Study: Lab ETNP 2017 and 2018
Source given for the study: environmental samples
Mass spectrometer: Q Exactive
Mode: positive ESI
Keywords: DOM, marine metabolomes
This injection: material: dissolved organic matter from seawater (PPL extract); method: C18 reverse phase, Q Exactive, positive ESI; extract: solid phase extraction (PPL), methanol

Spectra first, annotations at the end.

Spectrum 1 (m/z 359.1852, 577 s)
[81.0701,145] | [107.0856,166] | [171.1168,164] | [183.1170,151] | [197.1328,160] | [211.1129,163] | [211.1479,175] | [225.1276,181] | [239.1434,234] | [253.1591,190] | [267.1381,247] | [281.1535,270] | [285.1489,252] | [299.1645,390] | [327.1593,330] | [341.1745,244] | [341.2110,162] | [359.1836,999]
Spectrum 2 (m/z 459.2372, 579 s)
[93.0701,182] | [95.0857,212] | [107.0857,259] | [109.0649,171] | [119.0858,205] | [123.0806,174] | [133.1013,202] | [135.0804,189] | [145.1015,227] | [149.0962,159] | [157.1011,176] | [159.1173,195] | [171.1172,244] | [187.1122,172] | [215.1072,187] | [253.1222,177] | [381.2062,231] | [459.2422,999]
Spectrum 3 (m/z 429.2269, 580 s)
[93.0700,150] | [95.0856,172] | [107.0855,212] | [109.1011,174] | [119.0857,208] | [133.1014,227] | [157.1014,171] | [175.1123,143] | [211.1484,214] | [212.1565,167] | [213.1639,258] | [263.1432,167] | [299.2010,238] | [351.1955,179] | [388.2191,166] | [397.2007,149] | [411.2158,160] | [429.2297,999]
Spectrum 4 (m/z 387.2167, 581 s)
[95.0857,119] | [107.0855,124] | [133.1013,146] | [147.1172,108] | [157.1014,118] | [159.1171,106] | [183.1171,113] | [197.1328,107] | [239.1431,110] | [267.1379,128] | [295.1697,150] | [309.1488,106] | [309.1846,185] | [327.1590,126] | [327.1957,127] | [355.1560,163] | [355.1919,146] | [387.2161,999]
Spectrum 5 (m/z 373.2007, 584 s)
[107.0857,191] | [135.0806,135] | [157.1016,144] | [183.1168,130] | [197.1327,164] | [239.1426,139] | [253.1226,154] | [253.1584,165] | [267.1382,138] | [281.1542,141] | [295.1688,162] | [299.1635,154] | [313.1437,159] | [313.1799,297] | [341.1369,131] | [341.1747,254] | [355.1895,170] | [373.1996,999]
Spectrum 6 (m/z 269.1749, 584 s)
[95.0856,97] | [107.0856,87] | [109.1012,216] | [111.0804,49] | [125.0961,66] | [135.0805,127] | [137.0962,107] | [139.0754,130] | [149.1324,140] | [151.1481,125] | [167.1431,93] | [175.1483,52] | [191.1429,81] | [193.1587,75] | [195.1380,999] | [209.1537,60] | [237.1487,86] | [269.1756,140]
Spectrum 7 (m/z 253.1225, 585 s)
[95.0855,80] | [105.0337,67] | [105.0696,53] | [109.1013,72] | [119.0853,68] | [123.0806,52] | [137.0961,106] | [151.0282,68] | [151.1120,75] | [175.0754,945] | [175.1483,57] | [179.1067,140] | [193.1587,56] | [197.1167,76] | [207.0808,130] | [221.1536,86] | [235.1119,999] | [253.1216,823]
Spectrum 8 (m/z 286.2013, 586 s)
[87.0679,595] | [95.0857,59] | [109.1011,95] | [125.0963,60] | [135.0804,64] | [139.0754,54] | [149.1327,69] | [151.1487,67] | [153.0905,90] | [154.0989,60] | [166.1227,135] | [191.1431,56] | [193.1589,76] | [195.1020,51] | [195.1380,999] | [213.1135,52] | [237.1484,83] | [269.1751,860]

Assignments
1 (359.1852): Ion formula C21H27O5+; adduct and structure open.
Assigned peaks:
  m/z 359.1836 C21H27O5+ (precursor)
  m/z 341.1745 C21H25O4+ (loss of H2O)
  m/z 327.1593 C20H23O4+ (loss of CH4O)
  m/z 299.1645 C19H23O3+ (loss of C2H4O2)
  m/z 285.1489 C18H21O3+ (loss of C3H6O2)
  m/z 281.1535 C19H21O2+ (loss of C2H6O3)
  m/z 267.1381 C18H19O2+ (loss of C3H8O3)
  m/z 253.1591 C18H21O+
  m/z 239.1434 C17H19O+
  m/z 225.1276 C16H17O+
  m/z 211.1479 C16H19+
  m/z 197.1328 C15H17+
  m/z 183.1170 C14H15+
  m/z 171.1168 C13H15+
  m/z 107.0856 C8H11+
  m/z 81.0701 C6H9+
2 (459.2372): No annotation.
3 (429.2269): Not annotated.
4 (387.2167): Ion formula C23H31O5+; adduct and structure open.
Assigned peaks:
  m/z 387.2161 C23H31O5+ (precursor)
  m/z 355.1919 C22H27O4+ (loss of CH4O)
  m/z 327.1957 C21H27O3+ (loss of C2H4O2)
  m/z 327.1590 C20H23O4+ (loss of C3H8O)
  m/z 309.1846 C21H25O2+ (loss of C2H6O3)
  m/z 309.1488 C20H21O3+ (loss of C3H10O2)
  m/z 295.1697 C20H23O2+ (loss of C3H8O3)
  m/z 267.1379 C18H19O2+
  m/z 239.1431 C17H19O+
  m/z 197.1328 C15H17+
  m/z 183.1171 C14H15+
  m/z 159.1171 C12H15+
  m/z 157.1014 C12H13+
  m/z 147.1172 C11H15+
  m/z 133.1013 C10H13+
  m/z 107.0855 C8H11+
  m/z 95.0857 C7H11+
5 (373.2007): Ion formula C22H29O5+; adduct and structure open.
Assigned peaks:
  m/z 373.1996 C22H29O5+ (precursor)
  m/z 355.1895 C22H27O4+ (loss of H2O)
  m/z 341.1747 C21H25O4+ (loss of CH4O)
  m/z 313.1799 C20H25O3+ (loss of C2H4O2)
  m/z 313.1437 C19H21O4+ (loss of C3H8O)
  m/z 299.1635 C19H23O3+ (loss of C3H6O2)
  m/z 295.1688 C20H23O2+ (loss of C2H6O3)
  m/z 281.1542 C19H21O2+ (loss of C3H8O3)
  m/z 267.1382 C18H19O2+
  m/z 253.1584 C18H21O+
  m/z 253.1226 C17H17O2+
  m/z 239.1426 C17H19O+
  m/z 197.1327 C15H17+
  m/z 183.1168 C14H15+
  m/z 157.1016 C12H13+
  m/z 135.0806 C9H11O+
  m/z 107.0857 C8H11+
6 (269.1749): Ion C15H25O4+, likely [M+H]+ of C15H24O4; structure open.
Assigned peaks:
  m/z 269.1756 C15H25O4+ (precursor)
  m/z 237.1487 C14H21O3+ (loss of CH4O)
  m/z 209.1537 C13H21O2+ (loss of C2H4O2)
  m/z 195.1380 C12H19O2+ (loss of C3H6O2)
  m/z 193.1587 C13H21O+ (loss of C2H4O3)
  m/z 191.1429 C13H19O+ (loss of C2H6O3)
  m/z 175.1483 C13H19+ (loss of C2H6O4)
  m/z 167.1431 C11H19O+
  m/z 151.1481 C11H19+
  m/z 149.1324 C11H17+
  m/z 139.0754 C8H11O2+
  m/z 137.0962 C9H13O+
  m/z 135.0805 C9H11O+
  m/z 125.0961 C8H13O+
  m/z 111.0804 C7H11O+
  m/z 109.1012 C8H13+
  m/z 107.0856 C8H11+
  m/z 95.0856 C7H11+
7 (253.1225): Ion formula C17H17O2+; adduct and structure open.
Assigned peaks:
  m/z 253.1216 C17H17O2+ (precursor)
  m/z 235.1119 C17H15O+ (loss of H2O)
  m/z 207.0808 C15H11O+ (loss of C2H6O)
  m/z 175.0754 C11H11O2+ (loss of C6H6)
  m/z 137.0961 C9H13O+
  m/z 123.0806 C8H11O+
  m/z 119.0853 C9H11+
  m/z 105.0696 C8H9+
  m/z 105.0337 C7H5O+
  m/z 95.0855 C7H11+
8 (286.2013): Ion formula C15H28NO4+; adduct and structure open. (p = 1.00).
Assigned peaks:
  m/z 269.1751 C15H25O4+ (loss of NH3)
  m/z 237.1484 C14H21O3+ (loss of CH7NO)
  m/z 195.1380 C12H19O2+ (loss of C3H9NO2)
  m/z 193.1589 C13H21O+ (loss of C2H7NO3)
  m/z 191.1431 C13H19O+ (loss of C2H9NO3)
  m/z 166.1227 C10H16NO+
  m/z 153.0905 C9H13O2+
  m/z 151.1487 C11H19+
  m/z 149.1327 C11H17+
  m/z 139.0754 C8H11O2+
  m/z 135.0804 C9H11O+
  m/z 125.0963 C8H13O+
  m/z 109.1011 C8H13+
  m/z 95.0857 C7H11+
